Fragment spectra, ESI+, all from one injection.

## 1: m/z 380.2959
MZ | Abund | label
212.1068 | 24 | C14H14NO+
268.1695 | 149 | C18H22NO+
321.2101 | 11 | 
324.2323 | 118 | C22H30NO+
380.2946 | 999 | C26H38NO+ (precursor)
Interpretation: C26H38NO+; most likely C26H37NO as [M+H]+. No structure assigned. Estimated probability 0.92. Retention 1503 s.
Candidates for C26H37NO [M+H]+, with the chance of each: 2-phenyl-N-(2,4,6-tritert-butylphenyl)acetamide, CC(C)(C)c1cc(C(C)(C)C)c(NC(=O)Cc2ccccc2)c(C(C)(C)C)c1: 0.22 | Cc1ccc(C(=O)Nc2c(C(C)(C)C)cc(C(C)(C)C)cc2C(C)(C)C)cc1 (in silico): 0.04 | none of these: 0.74

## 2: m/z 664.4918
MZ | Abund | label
184.0730 | 999 | C5H15NO4P+
481.5533 | 41 | 
576.5532 | 49 | 
579.2489 | 64 | 
608.4912 | 126 | 
609.4982 | 49 | 
619.9815 | 58 | 
646.4583 | 144 | 
647.3671 | 168 | 
Interpretation: Fragments are those of a phosphatidylcholine. Mass fits PC 27:0, C35H70NO8P, as [M+H]+. Retention 1563 s.

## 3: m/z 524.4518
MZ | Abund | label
97.1014 | 69 | C7H13+
104.1072 | 192 | 
111.1169 | 52 | C8H15+
117.0913 | 44 | C6H13O2+
133.0861 | 999 | 
177.1123 | 275 | 
184.0733 | 255 | 
195.1225 | 43 | C8H19O5+
239.1481 | 43 | C10H23O6+
283.1752 | 129 | C12H27O7+
Interpretation: C28H62NO7+; most likely C28H58O7 as [M+NH4]+. No structure assigned. Likely class: Organooxygen compounds. Estimated probability 0.97. Retention 1606 s.
Candidates for C28H58O7 [M+NH4]+, with the chance of each: CCCCCCCCCCCCCCCCOCCOCCOCCOCCOCCOCCO: 0.47 | none of these: 0.53

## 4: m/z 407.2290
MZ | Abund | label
108.9777 | 93 | C2H5OS2+
111.1169 | 820 | C8H15+
136.9726 | 999 | C3H5O2S2+
164.9674 | 176 | C4H5O3S2+
182.9779 | 285 | C4H7O4S2+
295.1021 | 48 | C12H23O4S2+
407.2346 | 74 | 
Interpretation: C20H39O4S2+; most likely C20H38O4S2 as [M+H]+. No structure assigned. Estimated probability 0.97. Retention 1654 s.
Candidates for C20H38O4S2 [M+H]+, with the chance of each: CCCCC(CC)COC(=O)CSSCC(=O)OCC(CC)CCCC: 0.14 | CC(C)CCCCCOC(=O)CSSCC(=O)OCCCCCC(C)C: 0.12 | octyl 2-[(2-octoxy-2-oxoethyl)disulfanyl]acetate, CCCCCCCCOC(=O)CSSCC(=O)OCCCCCCCC: 0.06 | none of these: 0.68

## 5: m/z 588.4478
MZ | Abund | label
101.0599 | 289 | C5H9O2+
111.0442 | 356 | C6H7O2+
115.0754 | 68 | C6H11O2+
117.0102 | 93 | 
129.0546 | 172 | C6H9O3+
201.1120 | 308 | C10H17O4+
313.2375 | 999 | C18H33O4+
Interpretation: C32H62NO8+; most likely C32H58O8 as [M+NH4]+. No structure assigned. Estimated probability 0.96. Retention 1838 s.

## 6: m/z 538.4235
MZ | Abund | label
104.1071 | 999 | C5H14NO+
124.9998 | 49 | C2H6O4P+
167.9796 | 119 | 
184.0731 | 230 | C5H15NO4P+
419.8522 | 78 | 
477.2716 | 73 | 
478.8655 | 50 | 
538.4219 | 293 | C28H61NO6P+ (precursor)
Interpretation: C28H61NO6P+; most likely C28H60NO6P as [M+H]+. No structure assigned. Estimated probability 0.97. Retention 1854 s.

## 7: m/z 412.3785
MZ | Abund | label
255.2318 | 231 | C16H31O2+
272.2583 | 239 | C16H34NO2+
312.2897 | 999 | C19H38NO2+
412.3783 | 978 | C25H50NO3+ (precursor)
Interpretation: C25H50NO3+; most likely C25H49NO3 as [M+H]+. No structure assigned. Likely class: Fatty Acyls. Estimated probability 0.89. Retention 1903 s.
Candidates for C25H49NO3 [M+H]+, with the chance of each: CCCCCCCCCCCCCC(=O)OCCN1C(C)(C)CC(O)CC1(C)C (in silico): 0.18 | none of these: 0.82

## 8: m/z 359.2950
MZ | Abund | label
95.0857 | 999 | C7H11+
97.1013 | 281 | C7H13+
105.0699 | 319 | C8H9+
109.1013 | 685 | C8H13+
111.1168 | 77 | C8H15+
121.0648 | 159 | C8H9O+
123.1169 | 405 | C9H15+
137.1324 | 171 | C10H17+
151.1479 | 69 | C11H19+
165.1636 | 48 | C12H21+
221.2260 | 72 | C16H29+
239.2367 | 250 | C16H31O+
269.9659 | 80 | 
318.8561 | 390 | 
328.8517 | 85 | 
Interpretation: The ion is C24H39O2+. Estimated probability 0.99. Retention 1908 s.
Candidates, with the chance of each: 1-Phenyloctadecane-1,3-dione, CCCCCCCCCCCCCCCC(=O)CC(=O)c1ccccc1 as [M+H]+: 0.13 | [(2R)-2-hydroxy-2-phenylethyl] hexadecanoate, CCCCCCCCCCCCCCCC(=O)OCC(O)c1ccccc1 as [M+H-H2O]+: 0.04 | (4-ethenylphenyl) hexadecanoate, C=Cc1ccc(OC(=O)CCCCCCCCCCCCCCC)cc1 as [M+H]+: 0.03 | [(Z)-2-phenylethenyl] hexadecanoate, CCCCCCCCCCCCCCCC(=O)OC=Cc1ccccc1 as [M+H]+ (in silico): 0.03 | none of these: 0.77

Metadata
Species: Homo sapiens
Mass spectrometer: LTQ Orbitrap Velos
Study design: Human Calu-3 lung cells were infected with pandemic H1N1 influenza virus (Cal04) or mock-infected, and lipids were profiled over a time course. Five biological replicates per condition and time point were collected.
Sample metadata: material: cultured lung cells, lipid extract; time: 0 h; treatment: mock infection; extract: MPLEx chloroform/methanol, organic phase (lipids); strain: Calu-3; method: lipidomics LC-MS/MS, positive mode, C18 column, LTQ Orbitrap Velos
Title: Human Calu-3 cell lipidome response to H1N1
Keywords: omics, lipidomics, H7N9
